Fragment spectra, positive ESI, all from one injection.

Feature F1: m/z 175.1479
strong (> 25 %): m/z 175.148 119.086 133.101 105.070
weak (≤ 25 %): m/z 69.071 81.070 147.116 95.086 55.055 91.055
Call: The ion is C13H19+. Estimated probability 1.00. Collision energy 27.5.
Ranked candidates for C13H20O [M+H-H2O]+: 12% 2,5,5-trimethyl-1,3,6,7-tetrahydronaphthalen-2-ol, CC1(O)CC=C2C(=CCCC2(C)C)C1; 3% CC1=CC2=CC(O)CC(C)(C)C2CC1 (in silico); 85% something else
Fragment ions: 55.055 C4H7+; 69.071 C5H9+; 81.070 C6H9+ (loss of C7H10); 91.055 C7H7+ (loss of C6H12); 95.086 C7H11+ (loss of C6H8); 105.070 C8H9+ (loss of C5H10); 119.086 C9H11+ (loss of C4H8); 133.101 C10H13+ (loss of C3H6); 147.116 C11H15+ (loss of C2H4); 175.148 precursor

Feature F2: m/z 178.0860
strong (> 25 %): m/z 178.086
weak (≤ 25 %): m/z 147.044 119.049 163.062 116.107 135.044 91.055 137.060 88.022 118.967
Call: The ion is C10H12NO2+. Estimated probability 0.98. Collision energy 27.5.
Fragment ions: 91.055 C7H7+ (loss of C3H5NO2); 119.049 C8H7O+ (loss of C2H5NO); 135.044 C8H7O2+ (loss of C2H5N); 137.060 C8H9O2+ (loss of C2H3N); 147.044 C9H7O2+ (loss of CH5N); 163.062 C9H9NO2+•; 178.086 precursor

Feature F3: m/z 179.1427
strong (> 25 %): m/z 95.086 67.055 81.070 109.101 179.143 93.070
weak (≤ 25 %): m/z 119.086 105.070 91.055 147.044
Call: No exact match. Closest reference: FA 18:2 ([M+H-H2O]+ 263.2369), shifted by -84.0939 (-C6H12). Ion formula C12H19O+. The scaffold is a hypothesis. Collision energy 27.5.
Fragment ions: 67.055 C5H7+; 81.070 C6H9+ (loss of C6H10O); 91.055 C7H7+ (loss of C5H12O); 93.070 C7H9+ (loss of C5H10O); 95.086 C7H11+ (loss of C5H8O); 105.070 C8H9+ (loss of C4H10O); 109.101 C8H13+ (loss of C4H6O); 119.086 C9H11+ (loss of C3H8O); 179.143 precursor

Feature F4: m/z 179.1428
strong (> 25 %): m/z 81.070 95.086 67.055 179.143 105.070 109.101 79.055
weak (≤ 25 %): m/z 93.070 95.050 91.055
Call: The ion is C12H19O+. Estimated probability 1.00. Collision energy 27.5.
Fragment ions: 67.055 C5H7+; 79.055 C6H7+; 81.070 C6H9+ (loss of C6H10O); 91.055 C7H7+ (loss of C5H12O); 93.070 C7H9+ (loss of C5H10O); 95.050 C6H7O+ (loss of C6H12); 95.086 C7H11+ (loss of C5H8O); 105.070 C8H9+ (loss of C4H10O); 109.101 C8H13+ (loss of C4H6O); 179.143 precursor

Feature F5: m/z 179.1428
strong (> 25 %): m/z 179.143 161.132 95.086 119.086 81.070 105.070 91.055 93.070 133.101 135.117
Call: The ion is C12H19O+. Estimated probability 1.00. Collision energy 27.5.
Ranked candidates for C12H18O [M+H]+: 11% 2-(cyclohexen-1-yl)cyclohexan-1-one, O=C1CCCCC1C1=CCCCC1; 89% something else
Fragment ions: 81.070 C6H9+ (loss of C6H10O); 91.055 C7H7+ (loss of C5H12O); 93.070 C7H9+ (loss of C5H10O); 95.086 C7H11+ (loss of C5H8O); 105.070 C8H9+ (loss of C4H10O); 119.086 C9H11+ (loss of C3H8O); 133.101 C10H13+ (loss of C2H6O); 135.117 C10H15+ (loss of C2H4O); 161.132 C12H17+ (loss of H2O); 179.143 precursor

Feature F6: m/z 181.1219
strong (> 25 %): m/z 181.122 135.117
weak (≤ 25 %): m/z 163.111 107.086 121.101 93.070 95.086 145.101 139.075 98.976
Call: Neutral formula C11H16O2 ([M+H]+); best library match Dihydroactinidiolide, SMILES CC1(C)CCCC2(C)OC(=O)C=C12. Collision energy 27.5.
Fragment ions: 93.070 C7H9+ (loss of C4H8O2); 95.086 C7H11+ (loss of C4H6O2); 107.086 C8H11+ (loss of C3H6O2); 121.101 C9H13+ (loss of C2H4O2); 135.117 C10H15+ (loss of CH2O2); 139.075 C8H11O2+ (loss of C3H6); 145.101 C11H13+ (loss of 2 H2O); 163.111 C11H15O+ (loss of H2O); 181.122 precursor

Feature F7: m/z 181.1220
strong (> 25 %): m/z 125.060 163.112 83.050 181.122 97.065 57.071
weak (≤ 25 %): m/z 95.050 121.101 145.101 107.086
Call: The ion is C11H17O2+. Estimated probability 1.00. Collision energy 27.5.
Fragment ions: 57.071 C4H9+; 83.050 C5H7O+ (loss of C6H10O); 95.050 C6H7O+ (loss of C5H10O); 97.065 C6H9O+ (loss of C5H8O); 107.086 C8H11+ (loss of C3H6O2); 121.101 C9H13+ (loss of C2H4O2); 125.060 C7H9O2+ (loss of C4H8); 145.101 C11H13+ (loss of 2 H2O); 163.112 C11H15O+ (loss of H2O); 181.122 precursor

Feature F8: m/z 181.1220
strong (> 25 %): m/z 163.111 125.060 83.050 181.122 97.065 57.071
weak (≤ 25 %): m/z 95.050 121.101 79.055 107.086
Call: The ion is C11H17O2+. Estimated probability 1.00. Collision energy 27.5.
Fragment ions: 57.071 C4H9+; 79.055 C6H7+; 83.050 C5H7O+ (loss of C6H10O); 95.050 C6H7O+ (loss of C5H10O); 97.065 C6H9O+ (loss of C5H8O); 107.086 C8H11+ (loss of C3H6O2); 121.101 C9H13+ (loss of C2H4O2); 125.060 C7H9O2+ (loss of C4H8); 163.111 C11H15O+ (loss of H2O); 181.122 precursor

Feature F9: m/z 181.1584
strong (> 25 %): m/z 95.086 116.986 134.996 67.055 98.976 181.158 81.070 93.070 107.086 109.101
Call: The ion is C12H21O+. Estimated probability 0.98. Collision energy 27.5.
Fragment ions: 67.055 C5H7+; 81.070 C6H9+; 93.070 C7H9+ (loss of C5H12O); 95.086 C7H11+ (loss of C5H10O); 107.086 C8H11+ (loss of C4H10O); 109.101 C8H13+ (loss of C4H8O); 181.158 precursor

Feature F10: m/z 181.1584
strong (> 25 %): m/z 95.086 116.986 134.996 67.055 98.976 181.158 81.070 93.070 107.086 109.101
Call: The ion is C12H21O+. Estimated probability 0.98. Collision energy 27.5.
Fragment ions: 67.055 C5H7+; 81.070 C6H9+; 93.070 C7H9+ (loss of C5H12O); 95.086 C7H11+ (loss of C5H10O); 107.086 C8H11+ (loss of C4H10O); 109.101 C8H13+ (loss of C4H8O); 181.158 precursor

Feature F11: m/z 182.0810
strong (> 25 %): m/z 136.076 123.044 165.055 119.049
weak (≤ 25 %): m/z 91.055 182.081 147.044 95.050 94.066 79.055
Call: The ion is C9H12NO3+. Estimated probability 1.00. Collision energy 27.5.
Fragment ions: 91.055 C7H7+ (loss of C2H5NO3); 94.066 C6H8N+ (loss of C3H4O3); 95.050 C6H7O+ (loss of C3H5NO2); 119.049 C8H7O+ (loss of CH5NO2); 123.044 C7H7O2+ (loss of C2H5NO); 136.076 C8H10NO+ (loss of CH2O2); 147.044 C9H7O2+ (loss of H2O + NH3); 165.055 C9H9O3+ (loss of NH3); 182.081 precursor

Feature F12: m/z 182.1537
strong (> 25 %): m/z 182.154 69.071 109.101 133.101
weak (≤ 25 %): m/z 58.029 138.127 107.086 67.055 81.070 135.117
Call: Ion C11H20NO+, likely [M+H]+ of C11H19NO; structure open. Estimated probability 0.84. Collision energy 27.5.
Fragment ions: 58.029 C2H4NO+; 67.055 C5H7+; 69.071 C5H9+; 81.070 C6H9+; 107.086 C8H11+ (loss of C3H9NO); 109.101 C8H13+ (loss of C3H7NO); 133.101 C10H13+ (loss of CH7NO); 135.117 C10H15+ (loss of CH5NO); 138.127 C9H16N+ (loss of C2H4O); 182.154 precursor

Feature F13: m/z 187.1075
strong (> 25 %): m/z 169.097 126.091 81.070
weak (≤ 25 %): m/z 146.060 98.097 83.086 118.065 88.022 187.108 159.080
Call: Ion C8H15N2O3+, likely [M+H]+ of C8H14N2O3; structure open. Estimated probability 0.87. Collision energy 27.5.
Ranked candidates for C8H14N2O3 [M+H]+: 28% 4-(5-methyl-2-oxoimidazolidin-4-yl)butanoic acid, CC1NC(=O)NC1CCCC(=O)O; 72% something else
Fragment ions: 81.070 C6H9+; 83.086 C6H11+; 98.097 C6H12N+ (loss of C2H3NO3); 126.091 C7H12NO+ (loss of CH3NO2); 169.097 C8H13N2O2+ (loss of H2O); 187.108 precursor

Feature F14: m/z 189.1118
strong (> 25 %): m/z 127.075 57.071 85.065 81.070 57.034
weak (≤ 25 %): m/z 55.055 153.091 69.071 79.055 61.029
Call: The ion is C9H17O4+. Estimated probability 0.99. Collision energy 27.5.
Fragment ions: 55.055 C4H7+; 57.034 C3H5O+; 57.071 C4H9+; 61.029 C2H5O2+; 69.071 C5H9+; 79.055 C6H7+; 81.070 C6H9+; 85.065 C5H9O+; 127.075 C7H11O2+ (loss of C2H6O2); 153.091 C9H13O2+ (loss of 2 H2O)

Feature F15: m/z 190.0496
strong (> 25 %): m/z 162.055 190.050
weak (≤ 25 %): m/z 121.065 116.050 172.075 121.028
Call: Ion C10H8NO3+, likely [M+H]+ of C10H7NO3; structure open. Class: Quinolines and derivatives. Estimated probability 0.97. Collision energy 27.5.
Ranked candidates for C10H7NO3 [M+H]+: 30% Kynurenic acid, O=C(O)c1cc(=O)c2ccccc2[nH]1; 6% 8-hydroxy-2-quinolinecarboxylic acid, O=C(O)c1ccc2cccc(O)c2n1; 64% something else
Fragment ions: 162.055 C9H8NO2+ (loss of CO); 190.050 precursor

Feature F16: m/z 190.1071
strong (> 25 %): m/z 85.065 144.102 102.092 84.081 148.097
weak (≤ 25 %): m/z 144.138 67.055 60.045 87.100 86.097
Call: The ion is C8H16NO4+. Estimated probability 1.00. Collision energy 27.5.
Fragment ions: 60.045 C2H6NO+; 67.055 C5H7+; 84.081 C5H10N+; 85.065 C5H9O+; 86.097 C5H12N+; 102.092 C5H12NO+ (loss of C3H4O3); 144.102 C7H14NO2+ (loss of CH2O2); 148.097 C6H14NO3+ (loss of C2H2O)

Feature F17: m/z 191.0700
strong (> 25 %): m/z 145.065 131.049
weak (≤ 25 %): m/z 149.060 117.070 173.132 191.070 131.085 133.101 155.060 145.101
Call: The ion is C11H11O3+. Estimated probability 1.00. Collision energy 27.5.
Fragment ions: 117.070 C9H9+ (loss of C2H2O3); 131.049 C9H7O+ (loss of C2H4O2); 145.065 C10H9O+ (loss of CH2O2); 149.060 C9H9O2+ (loss of C2H2O); 191.070 precursor

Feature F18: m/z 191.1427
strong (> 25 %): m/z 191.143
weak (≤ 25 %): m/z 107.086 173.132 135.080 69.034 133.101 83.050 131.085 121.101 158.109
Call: Ion C13H19O+, likely [M+H]+ of C13H18O; structure open. Estimated probability 0.74. Collision energy 27.5.
Ranked candidates for C13H18O [M+H]+: 17% Damascenone, CC=CC(=O)C1=C(C)C=CCC1(C)C; 14% 4-[(E)-but-2-enylidene]-3,5,5-trimethylcyclohex-2-en-1-one, CC=CC=C1C(C)=CC(=O)CC1(C)C; 5% 4,8,8a-trimethyl-1,4a,5,6-tetrahydronaphthalen-2-one, CC1=CC(=O)CC2(C)C(C)=CCCC12; 64% something else
Fragment ions: 69.034 C4H5O+; 83.050 C5H7O+; 107.086 C8H11+ (loss of C5H8O); 121.101 C9H13+ (loss of C4H6O); 131.085 C10H11+ (loss of C3H8O); 133.101 C10H13+ (loss of C3H6O); 135.080 C9H11O+ (loss of C4H8); 158.109 C12H14+•; 173.132 C13H17+ (loss of H2O); 191.143 precursor

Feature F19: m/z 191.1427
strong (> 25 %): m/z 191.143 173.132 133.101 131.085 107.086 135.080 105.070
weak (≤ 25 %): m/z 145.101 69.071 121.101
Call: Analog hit: Dihydrojasmonic Acid | CCCCCC1C(=O)CCC1CC(=O)O | [M+H-2H2O]+ | delta +14.0157 | +CH2. That gives C13H19O+. Suggests one more CH2 (methylated form or homolog). The formula is firmer than the structure. Collision energy 27.5.
Fragment ions: 69.071 C5H9+; 105.070 C8H9+ (loss of C5H10O); 107.086 C8H11+ (loss of C5H8O); 121.101 C9H13+ (loss of C4H6O); 131.085 C10H11+ (loss of C3H8O); 133.101 C10H13+ (loss of C3H6O); 135.080 C9H11O+ (loss of C4H8); 145.101 C11H13+ (loss of C2H6O); 173.132 C13H17+ (loss of H2O); 191.143 precursor

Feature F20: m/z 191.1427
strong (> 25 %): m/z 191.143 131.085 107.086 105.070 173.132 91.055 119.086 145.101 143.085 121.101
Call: The ion is C13H19O+. Estimated probability 1.00. Collision energy 27.5.
Ranked candidates for C13H18O [M+H]+: 22% 4-(2,6,6-trimethylcyclohex-2-en-1-ylidene)but-3-en-2-one, CC(=O)C=C=C1C(C)=CCCC1(C)C; 8% 4-(6,6-dimethyl-2-bicyclo[3.1.1]hept-2-enyl)but-3-en-2-one, CC(=O)C=CC1=CCC2CC1C2(C)C; 70% something else
Fragment ions: 91.055 C7H7+; 105.070 C8H9+ (loss of C5H10O); 107.086 C8H11+ (loss of C5H8O); 119.086 C9H11+ (loss of C4H8O); 121.101 C9H13+ (loss of C4H6O); 131.085 C10H11+ (loss of C3H8O); 143.085 C11H11+ (loss of C2H8O); 145.101 C11H13+ (loss of C2H6O); 173.132 C13H17+ (loss of H2O); 191.143 precursor

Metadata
Source given for the study: Houttuynia cordata
Instrument: Q Exactive
Study: Reference metabolome of Houttuynia cordata, several tissues, redundant spectra removed
